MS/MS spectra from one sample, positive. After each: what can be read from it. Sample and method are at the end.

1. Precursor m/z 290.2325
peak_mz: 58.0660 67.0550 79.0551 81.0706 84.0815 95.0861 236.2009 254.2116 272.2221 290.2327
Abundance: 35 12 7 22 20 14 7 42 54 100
Likely formula C15H31NO4 ([M+H]+, ion C15H32NO4+). Collision energy 27.5.
Peak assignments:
  m/z 290.2327 C15H32NO4+ (precursor)
  m/z 272.2221 C15H30NO3+ loss of H2O
  m/z 254.2116 C15H28NO2+ loss of 2 H2O
  m/z 236.2009 C15H26NO+ loss of 3 H2O
  m/z 95.0861 C7H11+ loss of C8H21NO4
  m/z 84.0815 C5H10N+
  m/z 81.0706 C6H9+
  m/z 79.0551 C6H7+
  m/z 67.0550 C5H7+
  m/z 58.0660 C3H8N+

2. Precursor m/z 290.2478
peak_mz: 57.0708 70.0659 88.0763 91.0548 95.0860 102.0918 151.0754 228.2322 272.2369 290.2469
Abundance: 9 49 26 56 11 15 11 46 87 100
Composition C19H32NO+; not identified further. Collision energy 27.5.
Peak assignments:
  m/z 290.2469 C19H32NO+ (precursor)
  m/z 272.2369 C19H30N+ loss of H2O
  m/z 95.0860 C7H11+ loss of C12H21NO
  m/z 91.0548 C7H7+ loss of C12H25NO
  m/z 57.0708 C4H9+

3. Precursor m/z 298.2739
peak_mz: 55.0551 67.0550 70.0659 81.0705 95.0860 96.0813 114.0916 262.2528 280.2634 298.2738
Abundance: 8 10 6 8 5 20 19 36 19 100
Likely formula C18H35NO2 ([M+H]+, ion C18H36NO2+). Collision energy 27.5.
Peak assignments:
  m/z 298.2738 C18H36NO2+ (precursor)
  m/z 280.2634 C18H34NO+ loss of H2O
  m/z 262.2528 C18H32N+ loss of 2 H2O
  m/z 114.0916 C6H12NO+ loss of C12H24O
  m/z 96.0813 C6H10N+
  m/z 95.0860 C7H11+
  m/z 81.0705 C6H9+
  m/z 70.0659 C4H8N+
  m/z 67.0550 C5H7+
  m/z 55.0551 C4H7+

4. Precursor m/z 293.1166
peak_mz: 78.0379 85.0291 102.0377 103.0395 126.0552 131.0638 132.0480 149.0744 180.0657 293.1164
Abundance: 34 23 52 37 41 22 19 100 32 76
Composition C11H21N2O5S+; not identified further. Collision energy 27.5.
Peak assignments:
  m/z 293.1164 C11H21N2O5S+ (precursor)
  m/z 180.0657 C9H10NO3+ loss of C2H11NO2S
  m/z 149.0744 C5H13N2OS+ loss of C6H8O4
  m/z 132.0480 C5H10NOS+ loss of C6H11NO4
  m/z 131.0638 C5H11N2S+ loss of C6H10O5
  m/z 126.0552 C6H8NO2+ loss of C5H13NO3S
  m/z 103.0395 C4H7O3+ loss of C7H14N2O2S
  m/z 102.0377 C4H8NS+ loss of C7H13NO5
  m/z 85.0291 C4H5O2+
  m/z 78.0379 C2H8NS+

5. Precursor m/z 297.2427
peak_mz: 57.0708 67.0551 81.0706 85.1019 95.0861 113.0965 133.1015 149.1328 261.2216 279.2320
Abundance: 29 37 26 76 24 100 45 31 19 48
Composition C18H33O3+; not identified further. Collision energy 27.5.
Peak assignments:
  m/z 279.2320 C18H31O2+ loss of H2O
  m/z 261.2216 C18H29O+ loss of 2 H2O
  m/z 149.1328 C11H17+ loss of C7H16O3
  m/z 133.1015 C10H13+ loss of C8H20O3
  m/z 113.0965 C7H13O+ loss of C11H20O2
  m/z 95.0861 C7H11+
  m/z 85.1019 C6H13+
  m/z 81.0706 C6H9+
  m/z 67.0551 C5H7+
  m/z 57.0708 C4H9+

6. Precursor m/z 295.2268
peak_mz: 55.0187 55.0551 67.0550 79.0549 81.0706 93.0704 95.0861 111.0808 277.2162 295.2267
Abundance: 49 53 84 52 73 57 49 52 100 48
Composition C18H31O3+; not identified further. Collision energy 27.5.
Peak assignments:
  m/z 295.2267 C18H31O3+ (precursor)
  m/z 277.2162 C18H29O2+ loss of H2O
  m/z 111.0808 C7H11O+ loss of C11H20O2
  m/z 95.0861 C7H11+
  m/z 93.0704 C7H9+
  m/z 81.0706 C6H9+
  m/z 79.0549 C6H7+
  m/z 67.0550 C5H7+
  m/z 55.0551 C4H7+
  m/z 55.0187 C3H3O+

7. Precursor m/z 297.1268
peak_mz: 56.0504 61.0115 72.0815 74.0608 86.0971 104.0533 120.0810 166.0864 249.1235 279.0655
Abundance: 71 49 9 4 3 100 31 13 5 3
C14H20N2O3S, seen as [M+H]+. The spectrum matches H-Met-Phe-OH, CSCCC(N)C(=O)NC(Cc1ccccc1)C(=O)O (MSI level 2). Collision energy 27.5.
Peak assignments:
  m/z 249.1235 C13H17N2O3+ loss of CH4S
  m/z 166.0864 C9H12NO2+ from *NC(Cc1ccccc1)C(=O)O
  m/z 120.0810 C8H10N+ phenylalanine immonium
  m/z 104.0533 C4H10NS+ from *C(N)CCSC
  m/z 86.0971 C5H12N+
  m/z 74.0608 C3H8NO+
  m/z 72.0815 C4H10N+
  m/z 61.0115 C2H5S+
  m/z 56.0504 C3H6N+

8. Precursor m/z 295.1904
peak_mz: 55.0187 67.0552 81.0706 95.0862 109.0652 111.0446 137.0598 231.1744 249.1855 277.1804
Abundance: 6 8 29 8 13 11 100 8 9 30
Likely formula C17H26O4 ([M+H]+, ion C17H27O4+). Collision energy 27.5.
Peak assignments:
  m/z 277.1804 C17H25O3+ loss of H2O
  m/z 249.1855 C16H25O2+ loss of CH2O2
  m/z 231.1744 C16H23O+ loss of CH2O2 + H2O
  m/z 137.0598 C8H9O2+ loss of C9H18O2
  m/z 111.0446 C6H7O2+ loss of C11H20O2
  m/z 109.0652 C7H9O+ loss of C10H18O3
  m/z 95.0862 C7H11+
  m/z 81.0706 C6H9+
  m/z 67.0552 C5H7+
  m/z 55.0187 C3H3O+

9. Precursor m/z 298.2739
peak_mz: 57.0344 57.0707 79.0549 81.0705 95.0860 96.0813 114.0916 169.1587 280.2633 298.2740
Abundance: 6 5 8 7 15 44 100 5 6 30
Likely formula C18H35NO2 ([M+H]+, ion C18H36NO2+). Collision energy 27.5.
Peak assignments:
  m/z 298.2740 C18H36NO2+ (precursor)
  m/z 280.2633 C18H34NO+ loss of H2O
  m/z 169.1587 C11H21O+ loss of C7H15NO
  m/z 114.0916 C6H12NO+ loss of C12H24O
  m/z 96.0813 C6H10N+
  m/z 95.0860 C7H11+
  m/z 81.0705 C6H9+
  m/z 79.0549 C6H7+
  m/z 57.0707 C4H9+
  m/z 57.0344 C3H5O+

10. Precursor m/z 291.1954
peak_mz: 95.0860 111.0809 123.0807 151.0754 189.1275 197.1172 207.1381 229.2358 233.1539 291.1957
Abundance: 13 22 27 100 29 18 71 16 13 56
Composition C18H27O3+; not identified further. Collision energy 27.5.
Peak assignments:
  m/z 291.1957 C18H27O3+ (precursor)
  m/z 233.1539 C15H21O2+ loss of C3H6O
  m/z 207.1381 C13H19O2+ loss of C5H8O
  m/z 197.1172 C11H17O3+ loss of C7H10
  m/z 189.1275 C13H17O+ loss of C5H10O2
  m/z 151.0754 C9H11O2+ loss of C9H16O
  m/z 123.0807 C8H11O+ loss of C10H16O2
  m/z 111.0809 C7H11O+ loss of C11H16O2
  m/z 95.0860 C7H11+ loss of C11H16O3

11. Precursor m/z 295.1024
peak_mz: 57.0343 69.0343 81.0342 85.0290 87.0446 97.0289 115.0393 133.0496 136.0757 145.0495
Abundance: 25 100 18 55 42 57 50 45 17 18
Composition C11H19O9+; not identified further. Collision energy 27.5.
Peak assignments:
  m/z 145.0495 C6H9O4+ loss of C5H10O5
  m/z 133.0496 C5H9O4+ loss of C6H10O5
  m/z 115.0393 C5H7O3+ loss of C6H12O6
  m/z 97.0289 C5H5O2+ loss of C6H14O7
  m/z 87.0446 C4H7O2+
  m/z 85.0290 C4H5O2+
  m/z 81.0342 C5H5O+
  m/z 69.0343 C4H5O+
  m/z 57.0343 C3H5O+

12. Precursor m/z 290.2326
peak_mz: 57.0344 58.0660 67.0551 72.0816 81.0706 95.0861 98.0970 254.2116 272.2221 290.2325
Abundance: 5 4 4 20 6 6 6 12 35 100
Likely formula C15H31NO4 ([M+H]+, ion C15H32NO4+). Collision energy 27.5.
Peak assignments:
  m/z 290.2325 C15H32NO4+ (precursor)
  m/z 272.2221 C15H30NO3+ loss of H2O
  m/z 254.2116 C15H28NO2+ loss of 2 H2O
  m/z 98.0970 C6H12N+ loss of C9H20O4
  m/z 95.0861 C7H11+ loss of C8H21NO4
  m/z 81.0706 C6H9+
  m/z 72.0816 C4H10N+
  m/z 67.0551 C5H7+
  m/z 58.0660 C3H8N+
  m/z 57.0344 C3H5O+

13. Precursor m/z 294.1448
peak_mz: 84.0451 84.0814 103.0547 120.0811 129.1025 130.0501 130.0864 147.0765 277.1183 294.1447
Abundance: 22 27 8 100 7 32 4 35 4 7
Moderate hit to Phe-Gln, NC(=O)CCC(NC(=O)C(N)Cc1ccccc1)C(=O)O; C14H19N3O4 as [M+H]+. The formula is firmer than the structure. Collision energy 27.5.
Peak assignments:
  m/z 294.1447 C14H20N3O4+ (precursor)
  m/z 277.1183 C14H17N2O4+ loss of NH3
  m/z 147.0765 C5H11N2O3+ loss of C9H9NO
  m/z 130.0864 C6H12NO2+ loss of C8H8N2O2
  m/z 130.0501 C5H8NO3+ loss of C9H12N2O
  m/z 129.1025 C6H13N2O+ loss of C8H7NO3
  m/z 120.0811 C8H10N+ loss of C6H10N2O4
  m/z 84.0814 C5H10N+
  m/z 84.0451 C4H6NO+

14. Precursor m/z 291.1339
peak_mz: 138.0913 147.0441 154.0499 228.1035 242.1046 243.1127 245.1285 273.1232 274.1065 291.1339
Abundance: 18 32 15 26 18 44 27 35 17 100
Likely formula C15H18N2O4 ([M+H]+, ion C15H19N2O4+). Collision energy 27.5.
Peak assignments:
  m/z 291.1339 C15H19N2O4+ (precursor)
  m/z 273.1232 C15H17N2O3+ loss of H2O
  m/z 245.1285 C14H17N2O2+ loss of CH2O2
  m/z 243.1127 C14H15N2O2+ loss of CH4O2
  m/z 242.1046 C14H14N2O2+•
  m/z 154.0499 C7H8NO3+ loss of C8H11NO
  m/z 147.0441 C9H7O2+ loss of C6H12N2O2
  m/z 138.0913 C8H12NO+ loss of C7H7NO3

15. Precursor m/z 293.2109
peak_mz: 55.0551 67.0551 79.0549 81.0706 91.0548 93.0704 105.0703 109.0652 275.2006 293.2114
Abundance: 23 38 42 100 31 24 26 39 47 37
Composition C18H29O3+; not identified further. Likely class: Fatty Acyls. Collision energy 27.5.
Peak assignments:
  m/z 293.2114 C18H29O3+ (precursor)
  m/z 275.2006 C18H27O2+ loss of H2O
  m/z 109.0652 C7H9O+ loss of C11H20O2
  m/z 105.0703 C8H9+ loss of C10H20O3
  m/z 93.0704 C7H9+
  m/z 91.0548 C7H7+
  m/z 81.0706 C6H9+
  m/z 79.0549 C6H7+
  m/z 67.0551 C5H7+
  m/z 55.0551 C4H7+

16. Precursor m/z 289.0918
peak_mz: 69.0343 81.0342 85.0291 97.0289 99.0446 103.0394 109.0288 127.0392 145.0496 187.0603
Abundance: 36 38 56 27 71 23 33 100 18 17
Composition C12H17O8+; not identified further. Collision energy 27.5.
Peak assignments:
  m/z 187.0603 C8H11O5+ loss of C4H6O3
  m/z 145.0496 C6H9O4+ loss of C6H8O4
  m/z 127.0392 C6H7O3+ loss of C6H10O5
  m/z 109.0288 C6H5O2+ loss of C6H12O6
  m/z 103.0394 C4H7O3+ loss of C8H10O5
  m/z 99.0446 C5H7O2+ loss of C7H10O6
  m/z 97.0289 C5H5O2+ loss of C7H12O6
  m/z 85.0291 C4H5O2+
  m/z 81.0342 C5H5O+
  m/z 69.0343 C4H5O+

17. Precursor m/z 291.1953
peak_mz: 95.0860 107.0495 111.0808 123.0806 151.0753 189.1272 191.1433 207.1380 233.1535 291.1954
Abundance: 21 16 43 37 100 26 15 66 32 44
Composition C18H27O3+; not identified further. Collision energy 27.5.
Peak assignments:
  m/z 291.1954 C18H27O3+ (precursor)
  m/z 233.1535 C15H21O2+ loss of C3H6O
  m/z 207.1380 C13H19O2+ loss of C5H8O
  m/z 191.1433 C13H19O+ loss of C5H8O2
  m/z 189.1272 C13H17O+ loss of C5H10O2
  m/z 151.0753 C9H11O2+ loss of C9H16O
  m/z 123.0806 C8H11O+ loss of C10H16O2
  m/z 111.0808 C7H11O+ loss of C11H16O2
  m/z 107.0495 C7H7O+ loss of C11H20O2
  m/z 95.0860 C7H11+ loss of C11H16O3

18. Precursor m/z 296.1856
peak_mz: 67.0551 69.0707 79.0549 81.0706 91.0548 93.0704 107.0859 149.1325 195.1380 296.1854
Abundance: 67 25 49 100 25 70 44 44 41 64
Composition C16H26NO4+; not identified further. Collision energy 27.5.
Peak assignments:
  m/z 296.1854 C16H26NO4+ (precursor)
  m/z 195.1380 C12H19O2+ loss of C4H7NO2
  m/z 149.1325 C11H17+ loss of C5H9NO4
  m/z 107.0859 C8H11+ loss of C8H15NO4
  m/z 93.0704 C7H9+
  m/z 91.0548 C7H7+
  m/z 81.0706 C6H9+
  m/z 79.0549 C6H7+
  m/z 69.0707 C5H9+
  m/z 67.0551 C5H7+

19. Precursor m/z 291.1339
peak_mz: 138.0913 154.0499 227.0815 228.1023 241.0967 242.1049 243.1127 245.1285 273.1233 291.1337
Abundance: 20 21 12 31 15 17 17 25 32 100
Likely formula C15H18N2O4 ([M+H]+, ion C15H19N2O4+). Collision energy 27.5.
Peak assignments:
  m/z 291.1337 C15H19N2O4+ (precursor)
  m/z 273.1233 C15H17N2O3+ loss of H2O
  m/z 245.1285 C14H17N2O2+ loss of CH2O2
  m/z 243.1127 C14H15N2O2+ loss of CH4O2
  m/z 242.1049 C14H14N2O2+•
  m/z 241.0967 C14H13N2O2+ loss of CH6O2
  m/z 228.1023 C14H14NO2+ loss of CH5NO2
  m/z 227.0815 C13H11N2O2+ loss of C2H8O2
  m/z 154.0499 C7H8NO3+ loss of C8H11NO
  m/z 138.0913 C8H12NO+ loss of C7H7NO3

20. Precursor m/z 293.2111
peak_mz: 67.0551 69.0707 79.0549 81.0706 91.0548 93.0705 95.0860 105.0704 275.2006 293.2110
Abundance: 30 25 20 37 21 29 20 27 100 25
Likely formula C18H28O3 ([M+H]+, ion C18H29O3+). Collision energy 27.5.
Peak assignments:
  m/z 293.2110 C18H29O3+ (precursor)
  m/z 275.2006 C18H27O2+ loss of H2O
  m/z 105.0704 C8H9+ loss of C10H20O3
  m/z 95.0860 C7H11+ loss of C11H18O3
  m/z 93.0705 C7H9+
  m/z 91.0548 C7H7+
  m/z 81.0706 C6H9+
  m/z 79.0549 C6H7+
  m/z 69.0707 C5H9+
  m/z 67.0551 C5H7+

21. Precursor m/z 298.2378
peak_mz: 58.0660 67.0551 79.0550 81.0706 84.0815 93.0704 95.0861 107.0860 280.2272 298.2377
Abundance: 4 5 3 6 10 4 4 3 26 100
Likely formula C17H31NO3 ([M+H]+, ion C17H32NO3+). Collision energy 27.5.
Peak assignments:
  m/z 298.2377 C17H32NO3+ (precursor)
  m/z 280.2272 C17H30NO2+ loss of H2O
  m/z 107.0860 C8H11+ loss of C9H21NO3
  m/z 95.0861 C7H11+
  m/z 93.0704 C7H9+
  m/z 84.0815 C5H10N+
  m/z 81.0706 C6H9+
  m/z 79.0550 C6H7+
  m/z 67.0551 C5H7+
  m/z 58.0660 C3H8N+

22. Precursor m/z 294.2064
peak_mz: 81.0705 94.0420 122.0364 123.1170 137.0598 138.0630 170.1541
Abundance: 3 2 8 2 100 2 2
Composition C17H28NO3+; not identified further. Likely class: Phenols. Collision energy 27.5.
Peak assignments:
  m/z 137.0598 C8H9O2+ loss of C9H19NO

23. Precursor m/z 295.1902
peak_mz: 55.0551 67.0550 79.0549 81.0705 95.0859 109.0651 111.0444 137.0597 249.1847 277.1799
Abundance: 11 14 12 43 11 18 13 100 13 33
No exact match. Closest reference: FA 18:2;O3 ([M+H-2H2O]+ 293.2111), shifted by +1.9793 (+O -CH2). That gives C17H27O4+. The scaffold is a hypothesis. Collision energy 27.5.
Peak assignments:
  m/z 277.1799 C17H25O3+ loss of H2O
  m/z 249.1847 C16H25O2+ loss of CH2O2
  m/z 137.0597 C8H9O2+ loss of C9H18O2
  m/z 111.0444 C6H7O2+ loss of C11H20O2
  m/z 109.0651 C7H9O+ loss of C10H18O3
  m/z 95.0859 C7H11+
  m/z 81.0705 C6H9+
  m/z 79.0549 C6H7+
  m/z 67.0550 C5H7+
  m/z 55.0551 C4H7+

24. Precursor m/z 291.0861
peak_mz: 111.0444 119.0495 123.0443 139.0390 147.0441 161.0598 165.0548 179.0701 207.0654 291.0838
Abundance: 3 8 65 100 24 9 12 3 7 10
[M+H]+ of epicatechin (C15H14O6); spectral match. Oc1cc(O)c2c(c1)OC(c1ccc(O)c(O)c1)C(O)C2 Ambiguous: 3`,4,4`,5,7-Pentahydroxyflavan (Oc1cc(O)c2c(c1)OC(c1ccc(O)c(O)c1)CC2O) fits too. Collision energy 27.5.
Peak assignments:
  m/z 291.0838 C15H15O6+ (precursor)
  m/z 207.0654 C11H11O4+ loss of C4H4O2
  m/z 179.0701 C10H11O3+ loss of C5H4O3
  m/z 165.0548 C9H9O3+ loss of C6H6O3
  m/z 161.0598 C10H9O2+ loss of C5H6O4
  m/z 147.0441 C9H7O2+ loss of C6H8O4
  m/z 139.0390 C7H7O3+ loss of C8H8O3
  m/z 123.0443 C7H7O2+ loss of C8H8O4
  m/z 119.0495 C8H7O+ loss of C7H8O5
  m/z 111.0444 C6H7O2+ loss of C9H8O4

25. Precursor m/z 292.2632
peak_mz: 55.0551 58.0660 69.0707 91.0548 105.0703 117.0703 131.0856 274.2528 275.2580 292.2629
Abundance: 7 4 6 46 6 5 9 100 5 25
Likely formula C19H33NO ([M+H]+, ion C19H34NO+). Collision energy 27.5.
Peak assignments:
  m/z 292.2629 C19H34NO+ (precursor)
  m/z 274.2528 C19H32N+ loss of H2O
  m/z 131.0856 C10H11+ loss of C9H23NO
  m/z 117.0703 C9H9+ loss of C10H25NO
  m/z 105.0703 C8H9+ loss of C11H25NO
  m/z 91.0548 C7H7+
  m/z 69.0707 C5H9+
  m/z 58.0660 C3H8N+
  m/z 55.0551 C4H7+

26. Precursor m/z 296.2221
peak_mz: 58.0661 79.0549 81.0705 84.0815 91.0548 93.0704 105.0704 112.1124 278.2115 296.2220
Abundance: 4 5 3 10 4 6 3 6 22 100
Likely formula C17H29NO3 ([M+H]+, ion C17H30NO3+). Collision energy 27.5.
Peak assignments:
  m/z 296.2220 C17H30NO3+ (precursor)
  m/z 278.2115 C17H28NO2+ loss of H2O
  m/z 112.1124 C7H14N+ loss of C10H16O3
  m/z 105.0704 C8H9+ loss of C9H21NO3
  m/z 93.0704 C7H9+
  m/z 91.0548 C7H7+
  m/z 84.0815 C5H10N+
  m/z 81.0705 C6H9+
  m/z 79.0549 C6H7+
  m/z 58.0661 C3H8N+

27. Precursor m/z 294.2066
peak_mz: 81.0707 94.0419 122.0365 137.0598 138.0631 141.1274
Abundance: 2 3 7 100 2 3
Composition C17H28NO3+; not identified further. Likely class: Phenols. Collision energy 27.5.
Peak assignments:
  m/z 137.0598 C8H9O2+ loss of C9H19NO

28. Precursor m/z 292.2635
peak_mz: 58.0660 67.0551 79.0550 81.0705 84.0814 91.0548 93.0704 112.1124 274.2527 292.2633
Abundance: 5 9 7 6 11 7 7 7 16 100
Composition C19H34NO+; not identified further. Collision energy 27.5.
Peak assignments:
  m/z 292.2633 C19H34NO+ (precursor)
  m/z 274.2527 C19H32N+ loss of H2O
  m/z 112.1124 C7H14N+ loss of C12H20O
  m/z 93.0704 C7H9+ loss of C12H25NO
  m/z 91.0548 C7H7+
  m/z 84.0814 C5H10N+
  m/z 81.0705 C6H9+
  m/z 79.0550 C6H7+
  m/z 67.0551 C5H7+
  m/z 58.0660 C3H8N+

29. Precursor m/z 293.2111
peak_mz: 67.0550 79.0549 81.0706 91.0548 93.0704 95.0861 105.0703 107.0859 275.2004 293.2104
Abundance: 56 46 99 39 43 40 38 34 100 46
[M+H-2H2O]+ of FA 18:2;O3, C18H32O5; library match, given at the level the spectrum supports. Collision energy 27.5.
Peak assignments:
  m/z 293.2104 C18H29O3+ (precursor)
  m/z 275.2004 C18H27O2+ loss of H2O
  m/z 107.0859 C8H11+ loss of C10H18O3
  m/z 105.0703 C8H9+ loss of C10H20O3
  m/z 95.0861 C7H11+ loss of C11H18O3
  m/z 93.0704 C7H9+
  m/z 91.0548 C7H7+
  m/z 81.0706 C6H9+
  m/z 79.0549 C6H7+
  m/z 67.0550 C5H7+

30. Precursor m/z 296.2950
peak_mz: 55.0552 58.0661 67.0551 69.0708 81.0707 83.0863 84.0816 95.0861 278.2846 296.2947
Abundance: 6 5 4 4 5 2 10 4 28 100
Composition C19H38NO+; not identified further. Collision energy 27.5.
Peak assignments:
  m/z 296.2947 C19H38NO+ (precursor)
  m/z 278.2846 C19H36N+ loss of H2O
  m/z 95.0861 C7H11+
  m/z 84.0816 C5H10N+
  m/z 83.0863 C6H11+
  m/z 81.0707 C6H9+
  m/z 69.0708 C5H9+
  m/z 67.0551 C5H7+
  m/z 58.0661 C3H8N+
  m/z 55.0552 C4H7+

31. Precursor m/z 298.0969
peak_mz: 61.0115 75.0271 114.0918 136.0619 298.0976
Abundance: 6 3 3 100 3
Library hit: 5'-methylthioadenosine; C11H15N5O3S; [M+H]+; CSCC1OC(n2cnc3c(N)ncnc32)C(O)C1O. Collision energy 27.5.
Peak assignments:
  m/z 298.0976 C11H16N5O3S+ (precursor)
  m/z 136.0619 C5H6N5+ protonated adenine
  m/z 75.0271 C3H7S+
  m/z 61.0115 C2H5S+

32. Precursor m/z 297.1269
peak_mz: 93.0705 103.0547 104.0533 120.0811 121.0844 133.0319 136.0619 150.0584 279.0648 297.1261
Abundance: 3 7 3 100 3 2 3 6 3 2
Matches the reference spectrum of H-Phe-Met-OH. Formula C14H20N2O3S, ion [M+H]+, structure NC(Cc1ccccc1)C(=O)NC(CCSC)C(=O)O. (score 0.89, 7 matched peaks). Collision energy 27.5.
Peak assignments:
  m/z 297.1261 C14H21N2O3S+ (precursor)
  m/z 150.0584 C5H12NO2S+ from *NC(CCSC)C(=O)O
  m/z 133.0319 C5H9O2S+ from *C(CCSC)C(=O)O
  m/z 120.0811 C8H10N+ phenylalanine immonium
  m/z 104.0533 C4H10NS+ loss of C10H11NO3
  m/z 103.0547 C8H7+ loss of C6H14N2O3S

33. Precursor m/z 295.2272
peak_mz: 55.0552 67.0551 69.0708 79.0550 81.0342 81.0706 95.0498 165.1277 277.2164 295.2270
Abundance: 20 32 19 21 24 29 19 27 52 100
Composition C18H31O3+; not identified further. Collision energy 27.5.
Peak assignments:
  m/z 295.2270 C18H31O3+ (precursor)
  m/z 277.2164 C18H29O2+ loss of H2O
  m/z 165.1277 C11H17O+ loss of C7H14O2
  m/z 95.0498 C6H7O+
  m/z 81.0706 C6H9+
  m/z 81.0342 C5H5O+
  m/z 79.0550 C6H7+
  m/z 69.0708 C5H9+
  m/z 67.0551 C5H7+
  m/z 55.0552 C4H7+

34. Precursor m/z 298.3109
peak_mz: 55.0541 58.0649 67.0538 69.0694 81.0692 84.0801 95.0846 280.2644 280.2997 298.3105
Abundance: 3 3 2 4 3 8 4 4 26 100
Composition C19H40NO+; not identified further. Collision energy 27.5.
Peak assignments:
  m/z 298.3105 C19H40NO+ (precursor)
  m/z 280.2997 C19H38N+ loss of H2O
  m/z 84.0801 C5H10N+
  m/z 81.0692 C6H9+
  m/z 69.0694 C5H9+
  m/z 67.0538 C5H7+
  m/z 58.0649 C3H8N+
  m/z 55.0541 C4H7+

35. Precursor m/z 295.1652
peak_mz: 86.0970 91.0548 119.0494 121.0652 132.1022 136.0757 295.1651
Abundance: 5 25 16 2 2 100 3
[M+H]+ of C15H22N2O4: H-Tyr-Leu-OH, CC(C)CC(NC(=O)C(N)Cc1ccc(O)cc1)C(=O)O, or an isomer much like it. Likely class: Carboxylic acids and derivatives. Collision energy 27.5.
Peak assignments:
  m/z 295.1651 C15H23N2O4+ (precursor)
  m/z 136.0757 C8H10NO+ loss of C7H13NO3
  m/z 119.0494 C8H7O+ loss of C7H16N2O3
  m/z 91.0548 C7H7+
  m/z 86.0970 C5H12N+
Possible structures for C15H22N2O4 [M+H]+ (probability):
  H-Tyr-Leu-OH, CC(C)CC(NC(=O)C(N)Cc1ccc(O)cc1)C(=O)O (0.41)
  H-Tyr-Ile-OH, CCC(C)C(NC(=O)C(N)Cc1ccc(O)cc1)C(=O)O (0.09)
  other (0.50)

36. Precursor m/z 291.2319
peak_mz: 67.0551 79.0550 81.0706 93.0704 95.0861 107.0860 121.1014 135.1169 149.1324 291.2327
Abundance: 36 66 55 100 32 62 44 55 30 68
Composition C19H31O2+; not identified further. Collision energy 27.5.
Peak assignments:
  m/z 291.2327 C19H31O2+ (precursor)
  m/z 149.1324 C11H17+ loss of C8H14O2
  m/z 135.1169 C10H15+ loss of C9H16O2
  m/z 121.1014 C9H13+ loss of C10H18O2
  m/z 107.0860 C8H11+ loss of C11H20O2
  m/z 95.0861 C7H11+ loss of C12H20O2
  m/z 93.0704 C7H9+ loss of C12H22O2
  m/z 81.0706 C6H9+
  m/z 79.0550 C6H7+
  m/z 67.0551 C5H7+

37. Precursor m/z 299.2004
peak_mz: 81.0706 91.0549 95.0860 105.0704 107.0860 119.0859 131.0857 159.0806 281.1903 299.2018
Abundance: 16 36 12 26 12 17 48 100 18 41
Composition C20H27O2+; not identified further. Collision energy 27.5.
Peak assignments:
  m/z 299.2018 C20H27O2+ (precursor)
  m/z 281.1903 C20H25O+ loss of H2O
  m/z 159.0806 C11H11O+ loss of C9H16O
  m/z 131.0857 C10H11+ loss of C10H16O2
  m/z 119.0859 C9H11+ loss of C11H16O2
  m/z 107.0860 C8H11+ loss of C12H16O2
  m/z 105.0704 C8H9+ loss of C12H18O2
  m/z 95.0860 C7H11+
  m/z 91.0549 C7H7+
  m/z 81.0706 C6H9+

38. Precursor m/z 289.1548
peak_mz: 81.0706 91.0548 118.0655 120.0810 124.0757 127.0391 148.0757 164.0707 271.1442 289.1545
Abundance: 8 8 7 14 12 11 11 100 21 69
Composition C16H21N2O3+; not identified further. Collision energy 27.5.
Peak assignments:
  m/z 289.1545 C16H21N2O3+ (precursor)
  m/z 271.1442 C16H19N2O2+ loss of H2O
  m/z 164.0707 C9H10NO2+ loss of C7H11NO
  m/z 148.0757 C9H10NO+ loss of C7H11NO2
  m/z 127.0391 C6H7O3+ loss of C10H14N2
  m/z 124.0757 C7H10NO+ loss of C9H11NO2
  m/z 120.0810 C8H10N+ loss of C8H11NO3
  m/z 118.0655 C8H8N+ loss of C8H13NO3
  m/z 91.0548 C7H7+ loss of C9H14N2O3
  m/z 81.0706 C6H9+
